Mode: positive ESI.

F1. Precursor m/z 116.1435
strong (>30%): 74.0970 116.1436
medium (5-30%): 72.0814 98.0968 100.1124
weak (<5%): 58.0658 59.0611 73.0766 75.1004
Ion C7H18N+, likely [M+H]+ of C7H17N; structure open. Likely class: Organonitrogen compounds. RT 8.2 min.
Possible structures for C7H17N [M+H]+ (probability): N,N-diethylpropan-2-amine, CCN(CC)C(C)C, p=0.10; CCCN(CC)CC, p=0.06; none of these, p=0.84
Peak formulas, by exact mass: 58.0658: C3H8N+ loss of C4H10; 72.0814: C4H10N+ loss of C3H8; 74.0970: C4H12N+ loss of C3H6; 100.1124: C6H14N+ loss of CH4; 116.1436: C7H18N+ precursor

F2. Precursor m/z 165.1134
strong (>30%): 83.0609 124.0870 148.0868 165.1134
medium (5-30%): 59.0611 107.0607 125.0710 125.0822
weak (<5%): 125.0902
The ion is C8H13N4+. RT 8.2 min.
Peak formulas, by exact mass: 59.0611: C2H7N2+; 83.0609: C4H7N2+ loss of C4H6N2; 107.0607: C6H7N2+ loss of C2H6N2; 124.0870: C6H10N3+ loss of C2H3N; 125.0822: C5H9N4+ loss of C3H4; 148.0868: C8H10N3+ loss of NH3; 165.1134: C8H13N4+ precursor

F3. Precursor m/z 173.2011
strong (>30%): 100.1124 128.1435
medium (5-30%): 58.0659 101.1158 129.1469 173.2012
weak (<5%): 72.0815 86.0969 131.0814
Ion C10H25N2+, likely [M+H]+ of C10H24N2; structure open. Likely class: Organonitrogen compounds. RT 8.2 min.
Possible structures for C10H24N2 [M+H]+ (probability): 1-N,1-N,3-N-triethylbutane-1,3-diamine, CCNC(C)CCN(CC)CC, p=0.11; none of these, p=0.89
Peak formulas, by exact mass: 58.0659: C3H8N+; 72.0815: C4H10N+; 86.0969: C5H12N+ loss of C5H13N; 100.1124: C6H14N+ loss of C4H11N; 128.1435: C8H18N+ loss of C2H7N; 173.2012: C10H25N2+ precursor

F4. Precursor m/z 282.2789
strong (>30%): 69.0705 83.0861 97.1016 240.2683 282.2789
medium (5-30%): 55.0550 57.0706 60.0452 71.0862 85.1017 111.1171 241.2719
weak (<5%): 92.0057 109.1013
The ion is C18H36NO+. RT 8.2 min.
Possible structures (probability): N-[(E)-hexadec-2-enyl]acetamide, CCCCCCCCCCCCCC=CCNC(C)=O as [M+H]+, p=0.27; N-[(2S,3R)-3-hydroxyhexadecan-2-yl]acetamide, CCCCCCCCCCCCCC(O)C(C)NC(C)=O as [M+H-H2O]+, p=0.08; none of these, p=0.65
Peak formulas, by exact mass: 55.0550: C4H7+; 57.0706: C4H9+; 60.0452: C2H6NO+; 69.0705: C5H9+; 71.0862: C5H11+; 83.0861: C6H11+; 85.1017: C6H13+; 97.1016: C7H13+; 109.1013: C8H13+; 111.1171: C8H15+; 240.2683: C16H34N+ loss of C2H2O; 282.2789: C18H36NO+ precursor

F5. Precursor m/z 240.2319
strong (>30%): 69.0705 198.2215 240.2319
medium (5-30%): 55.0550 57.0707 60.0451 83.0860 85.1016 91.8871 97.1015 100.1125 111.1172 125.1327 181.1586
The ion is C15H30NO+. RT 8.2 min.
Peak formulas, by exact mass: 55.0550: C4H7+; 57.0707: C4H9+; 60.0451: C2H6NO+; 69.0705: C5H9+; 83.0860: C6H11+; 85.1016: C6H13+; 97.1015: C7H13+; 100.1125: C6H14N+; 111.1172: C8H15+; 125.1327: C9H17+; 181.1586: C12H21O+ loss of C3H9N; 198.2215: C13H28N+ loss of C2H2O; 240.2319: C15H30NO+ precursor

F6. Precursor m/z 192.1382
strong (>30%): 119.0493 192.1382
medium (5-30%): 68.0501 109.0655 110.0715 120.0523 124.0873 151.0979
The ion is C12H18NO+. Likely class: Benzene and substituted derivatives. RT 8.0 min.
Peak formulas, by exact mass: 68.0501: C4H6N+; 109.0655: C7H9O+ loss of C5H9N; 119.0493: C8H7O+ loss of C4H11N; 192.1382: C12H18NO+ precursor

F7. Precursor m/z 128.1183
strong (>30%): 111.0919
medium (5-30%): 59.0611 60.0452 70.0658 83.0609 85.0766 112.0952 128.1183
The ion is C6H14N3+. RT 8.1 min.
Possible structures for C6H13N3 [M+H]+ (probability): 2-(2-methyl-4,5-dihydroimidazol-1-yl)ethanamine, CC1=NCCN1CCN, p=0.10; none of these, p=0.90
Peak formulas, by exact mass: 59.0611: C2H7N2+ loss of C4H7N; 70.0658: C4H8N+ loss of C2H6N2; 83.0609: C4H7N2+ loss of C2H7N; 85.0766: C4H9N2+ loss of C2H5N; 111.0919: C6H11N2+ loss of NH3; 128.1183: C6H14N3+ precursor

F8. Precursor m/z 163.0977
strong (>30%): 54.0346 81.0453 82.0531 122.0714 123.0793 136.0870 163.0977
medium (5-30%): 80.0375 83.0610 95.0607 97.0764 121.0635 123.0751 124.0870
The ion is C8H11N4+. RT 8.0 min.
Peak formulas, by exact mass: 54.0346: C3H4N+; 80.0375: C4H4N2+•; 81.0453: C4H5N2+ loss of C4H6N2; 83.0610: C4H7N2+ loss of C4H4N2; 95.0607: C5H7N2+ loss of C3H4N2; 97.0764: C5H9N2+ loss of C3H2N2; 122.0714: C6H8N3+ loss of C2H3N; 123.0793: C6H9N3+•; 124.0870: C6H10N3+ loss of C2HN; 136.0870: C7H10N3+ loss of HCN; 163.0977: C8H11N4+ precursor

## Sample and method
Sample origin: Homo sapiens
Acquired on: Q Exactive
Study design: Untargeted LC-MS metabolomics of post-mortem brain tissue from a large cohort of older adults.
Sample: material: brain tissue
Data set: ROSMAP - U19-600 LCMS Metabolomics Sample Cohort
Tags: brain
